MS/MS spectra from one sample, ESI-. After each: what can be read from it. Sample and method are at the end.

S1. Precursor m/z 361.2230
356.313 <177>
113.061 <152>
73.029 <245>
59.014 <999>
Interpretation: Composition C18H33O7-; not identified further. RT 983 s. Collision energy 30.
Annotated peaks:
59.014 = C2H3O2-
73.029 = C3H5O2-
113.061 = C6H9O2-

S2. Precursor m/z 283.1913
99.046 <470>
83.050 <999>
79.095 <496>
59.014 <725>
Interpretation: Composition C16H27O4-; not identified further. RT 983 s. Collision energy 30.
Annotated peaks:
59.014 = C2H3O2-
83.050 = C5H7O-
99.046 = C5H7O2-

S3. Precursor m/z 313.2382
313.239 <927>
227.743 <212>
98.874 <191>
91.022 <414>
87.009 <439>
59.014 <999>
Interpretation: Composition C18H33O4-; not identified further. RT 983 s. Collision energy 30.
Annotated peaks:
59.014 = C2H3O2-
87.009 = C3H3O3-
313.239 = precursor

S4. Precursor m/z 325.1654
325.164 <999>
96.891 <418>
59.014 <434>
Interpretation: Composition C17H25O6-; not identified further. Another ion of the same compound would help confirm this. RT 984 s. Collision energy 30.
Annotated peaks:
59.014 = C2H3O2-
325.164 = precursor

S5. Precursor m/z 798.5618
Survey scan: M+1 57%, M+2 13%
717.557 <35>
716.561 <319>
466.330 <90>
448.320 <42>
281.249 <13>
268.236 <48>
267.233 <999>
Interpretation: Unassigned. RT 984 s. Collision energy 30.

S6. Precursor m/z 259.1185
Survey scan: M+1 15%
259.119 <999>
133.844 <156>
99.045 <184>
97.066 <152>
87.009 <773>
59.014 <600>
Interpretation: C12H19O6-; most likely C12H20O6 as [M-H]-. No structure assigned. RT 984 s. Collision energy 30.
Candidates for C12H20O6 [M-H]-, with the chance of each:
8-[(2S,4S)-2,4-dihydroxy-3-oxooxolan-2-yl]octanoic acid, O=C(O)CCCCCCCC1(O)OCC(O)C1=O (9%)
2,4-dihydroxy-2,4-dimethyl-3,5-dioxodecanoic acid, CCCCCC(=O)C(C)(O)C(=O)C(C)(O)C(=O)O (3%)
something else (88%)
Annotated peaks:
59.014 = C2H3O2-
87.009 = C3H3O3-
97.066 = C6H9O-
99.045 = C5H7O2-
259.119 = precursor

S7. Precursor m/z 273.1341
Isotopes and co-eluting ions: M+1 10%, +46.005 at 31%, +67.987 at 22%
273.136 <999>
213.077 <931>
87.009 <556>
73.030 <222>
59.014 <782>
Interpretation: Composition C13H21O6-; not identified further. RT 984 s. Collision energy 30.
Annotated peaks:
59.014 = C2H3O2-
73.030 = C3H5O2-
87.009 = C3H3O3-
213.077 = C10H13O5- (C3H8O lost)
273.136 = precursor

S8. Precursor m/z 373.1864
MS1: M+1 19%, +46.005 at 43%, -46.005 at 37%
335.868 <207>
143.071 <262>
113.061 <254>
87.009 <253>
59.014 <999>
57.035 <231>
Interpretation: Composition C18H29O8-; not identified further. RT 984 s. Collision energy 30.
Annotated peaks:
57.035 = C3H5O-
59.014 = C2H3O2-
87.009 = C3H3O3-
113.061 = C6H9O2-
143.071 = C7H11O3-

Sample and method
Source: Caenorhabditis elegans
Mass spectrometer: Thermo Orbitrap ID-X Tribrid
Time: day 1 adult
Method: negative mode lipidomics, C18
Material: whole worms (day 1 adults)
Medium: NGM plates with OP50, 51 mM NaCl
Genotype: osm-8(dr170) mutant
This injection: sample source: C.Elegans tissue
Title: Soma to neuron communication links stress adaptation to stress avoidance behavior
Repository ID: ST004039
